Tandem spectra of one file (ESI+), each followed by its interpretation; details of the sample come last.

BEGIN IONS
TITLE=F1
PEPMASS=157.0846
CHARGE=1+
83.086 100 C6H11+ loss of C2H2O3
87.043 7 C4H7O2+ loss of C4H6O
93.067 12
110.887 10
111.081 84 C7H11O+ loss of CH2O2
111.111 10
112.080 8
113.060 4
113.962 10
125.007 9
139.075 63 C8H11O2+ loss of H2O
139.977 11
157.085 56 C8H13O3+ precursor
END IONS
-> Ion formula C8H13O3+; adduct and structure open. Estimated probability 1.00. Elutes at 2.7 min.
Candidates, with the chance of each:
3,3,5-trimethyloxane-2,6-dione, CC1CC(C)(C)C(=O)OC1=O as [M+H]+ (18%)
3-methyl-4-propan-2-yloxolane-2,5-dione, CC(C)C1C(=O)OC(=O)C1C as [M+H]+ (4%)
Suberic acid, O=C(O)CCCCCCC(=O)O as [M+H-H2O]+ (4%)
other (74%)

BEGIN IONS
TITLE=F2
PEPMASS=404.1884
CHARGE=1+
89.059 79 C4H9O2+
102.066 11
133.086 95 C6H13O3+
135.096 8
155.094 11
177.112 100 C8H17O4+
190.118 8
193.049 87 C10H9O4+
199.124 34
203.126 9 C10H19O4+
221.137 24 C10H21O5+ loss of C8H9NO4
222.136 9
237.074 32
265.169 12
373.217 8
387.167 27 C18H27O9+ loss of NH3
388.170 8
402.211 8
END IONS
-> Likely formula C18H26O9 ([M+NH4]+, ion C18H30NO9+). Likely class: Benzene and substituted derivatives. Estimated probability 0.91. Elutes at 3.3 min.
Candidates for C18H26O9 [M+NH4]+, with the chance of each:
O=C(O)c1ccccc1C(=O)OCCOCCOCCOCCOCCO (in silico) (13%)
other (87%)

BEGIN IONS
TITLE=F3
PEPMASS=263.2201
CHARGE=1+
89.060 60
89.926 6
107.068 34 C4H11O3+ loss of C10H20O
109.066 11 C7H9O+ loss of C7H22O3
121.108 14
133.087 56
151.096 82 C6H15O4+ loss of C8H16
181.119 11
196.083 13
201.185 27 C12H25O2+ loss of C2H6O2
222.190 12
227.085 11
263.220 100 C14H31O4+ precursor
END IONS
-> Likely formula C14H30O4 ([M+H]+, ion C14H31O4+). Likely class: Organooxygen compounds. Estimated probability 0.94. Elutes at 5.1 min.
Candidates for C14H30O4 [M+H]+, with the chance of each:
2-[2-(2-octoxyethoxy)ethoxy]ethanol, CCCCCCCCOCCOCCOCCO (50%)
2-[2-[2-(2-ethylhexoxy)ethoxy]ethoxy]ethanol, CCCCC(CC)COCCOCCOCCO (4%)
other (46%)

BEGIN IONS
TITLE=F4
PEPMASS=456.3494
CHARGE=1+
89.059 8 C4H9O2+
113.132 3
117.091 5 C6H13O2+
133.086 8 C6H13O3+
157.155 4
177.119 4
189.127 3
201.181 8
202.184 3
245.208 6 C14H29O3+
283.171 2
327.197 10 C14H31O8+ loss of C8H19N
333.170 2
415.208 3
439.325 100 C22H47O8+ loss of NH3
440.327 28
441.332 5
456.350 83 C22H50NO8+ precursor
END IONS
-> Likely formula C22H46O8 ([M+NH4]+, ion C22H50NO8+). Estimated probability 0.96. Elutes at 5.2 min.
Candidates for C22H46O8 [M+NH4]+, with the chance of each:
CCCCCCCCOCCOCCOCCOCCOCCOCCOCCO (27%)
CCCCC(CC)COCCOCCOCCOCCOCCOCCOCCO (3%)
other (70%)

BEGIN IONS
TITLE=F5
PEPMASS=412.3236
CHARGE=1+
89.059 6 C4H9O2+
107.081 3
119.085 84 C9H11+
131.072 3
133.065 4 C9H9O+
133.085 8 C6H13O3+
134.085 3
135.081 3
177.113 7 C8H17O4+
178.116 3
201.184 4
245.210 5
281.135 5
283.174 10 C12H27O7+ loss of C8H19N
284.178 4
395.299 100 C20H43O7+ loss of NH3
396.301 20
412.326 37 C20H46NO7+ precursor
END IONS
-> Likely formula C20H42O7 ([M+NH4]+, ion C20H46NO7+). Likely class: Organooxygen compounds. Estimated probability 0.95. Elutes at 5.2 min.
Candidates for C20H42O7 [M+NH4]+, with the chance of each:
CCCCCCCCOCCOCCOCCOCCOCCOCCO (47%)
other (53%)

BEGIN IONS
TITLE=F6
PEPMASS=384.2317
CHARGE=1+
87.043 4
89.059 77 C4H9O2+
102.067 5
111.074 4
124.080 7
133.086 100 C6H13O3+
134.088 7
146.093 5 C8H13NNa+
155.101 7
177.111 57 C8H17O4+
178.116 5
199.124 11
219.123 7 C10H19O5+ loss of C8H16NNaO
221.138 17 C10H21O5+ loss of C8H14NNaO
243.149 7
265.161 9
382.218 10
384.236 25 C18H35NNaO6+ precursor
END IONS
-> Likely formula C18H35NO6 ([M+Na]+, ion C18H35NNaO6+). Likely class: Carboxylic acids and derivatives. This ion alone may not settle the call. Estimated probability 0.92. Elutes at 3.2 min.

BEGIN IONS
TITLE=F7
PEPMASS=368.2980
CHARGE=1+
89.063 3
133.086 11 C6H13O3+
177.109 5
201.185 3
239.148 8 C10H23O6+ loss of C8H19N
240.149 3
245.209 4
268.262 19 C17H34NO+ loss of CH8O5
351.271 100 C18H39O6+ loss of NH3
352.275 26
366.256 3
368.299 8 C18H42NO6+ precursor
END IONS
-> Likely formula C18H38O6 ([M+NH4]+, ion C18H42NO6+). Estimated probability 0.94. Elutes at 5.2 min.
Candidates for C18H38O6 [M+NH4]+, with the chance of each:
3,6,9,12,15-Pentaoxatricosan-1-ol, CCCCCCCCOCCOCCOCCOCCOCCO (27%)
CCC(C)CCCCOCCOCCOCCOCCOCCO (8%)
CC(C)CCCCCOCCOCCOCCOCCOCCO (5%)
CCCCC(C)CCOCCOCCOCCOCCOCCO (4%)
other (56%)

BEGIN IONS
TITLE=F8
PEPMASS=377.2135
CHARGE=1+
97.102 8 C7H13+
125.095 14 C8H13O+
126.096 2
133.085 3
171.101 91 C9H15O3+
171.148 2
172.107 9
189.111 100 C9H17O4+ loss of C9H16O4
190.115 9
221.129 2
370.734 3
END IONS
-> Ion formula C18H33O8+; adduct and structure open. Likely class: Fatty Acyls. Estimated probability 1.00. Elutes at 3.1 min.

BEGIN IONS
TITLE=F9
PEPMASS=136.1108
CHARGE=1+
89.037 6
91.053 24 C7H7+ loss of C2H7N
91.098 4
119.086 52 C9H11+ loss of NH3
120.090 10
136.113 100 C9H14N+ precursor
END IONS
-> Ion formula C9H14N+; adduct and structure open. Likely class: Benzene and substituted derivatives. Estimated probability 1.00. Elutes at 1.7 min.

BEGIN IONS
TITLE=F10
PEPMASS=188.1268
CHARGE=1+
102.053 3 C4H8NO2+ loss of C5H10O
113.058 2 C6H9O2+ loss of C3H9NO
114.053 1 C5H8NO2+ loss of C4H10O
126.086 1
145.083 2
152.110 1
158.117 1 C8H16NO2+ loss of CH2O
170.118 12 C9H16NO2+ loss of H2O
171.124 1
188.126 100 C9H18NO3+ precursor
END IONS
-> Ion formula C9H18NO3+; adduct and structure open. Estimated probability 1.00. Elutes at 0.8 min.

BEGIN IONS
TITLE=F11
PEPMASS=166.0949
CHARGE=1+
115.968 9
124.088 20
124.112 2
125.083 22
148.087 21 C8H10N3+ loss of H2O
149.078 9
166.096 100 C8H12N3O+ precursor
END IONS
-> Likely formula C8H11N3O ([M+H]+, ion C8H12N3O+). Estimated probability 0.91. Elutes at 9.9 min.
Candidates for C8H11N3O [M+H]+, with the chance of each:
N-(4,6-dimethylpyrimidin-2-yl)acetamide, CC(=O)Nc1nc(C)cc(C)n1 (24%)
N-(2,4-diaminophenyl)acetamide, CC(=O)Nc1ccc(N)cc1N (5%)
other (71%)

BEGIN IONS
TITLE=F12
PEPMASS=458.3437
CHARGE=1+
89.059 2
121.064 9 C8H9O+
133.085 7
134.091 2
165.089 14
177.106 3
209.116 7 C12H17O3+
210.120 3
247.205 10 C17H27O+
271.154 5 C14H23O5+ loss of C11H25NO
291.229 4
315.178 42 C16H27O6+ loss of C9H21N
316.181 7
441.318 100 C25H45O6+ loss of NH3
442.324 28
443.318 4
455.323 3
458.346 36 C25H48NO6+ precursor
END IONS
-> Likely formula C25H44O6 ([M+NH4]+, ion C25H48NO6+). Likely class: Benzene and substituted derivatives. Estimated probability 0.95. Elutes at 6.5 min.
Candidates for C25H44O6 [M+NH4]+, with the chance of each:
CCCCCCC(C)(C)c1ccc(OCCOCCOCCOCCOCCO)cc1 (50%)
CCCCCCCCCc1ccc(OCCOCCOCCOCCOCCO)cc1 (6%)
CCC(C)CCC(CC)c1ccc(OCCOCCOCCOCCOCCO)cc1 (4%)
CCCCCC(C)(CC)c1ccc(OCCOCCOCCOCCOCCO)cc1 (4%)
other (36%)

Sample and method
Organism or sample type: Homo sapiens
Acquired on: maXis
Study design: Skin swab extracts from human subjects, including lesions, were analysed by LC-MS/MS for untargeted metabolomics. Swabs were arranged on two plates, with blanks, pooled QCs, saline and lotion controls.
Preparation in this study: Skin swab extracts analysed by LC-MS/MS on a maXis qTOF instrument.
This injection: material: skin swab extract
Title: skin swabs
MassIVE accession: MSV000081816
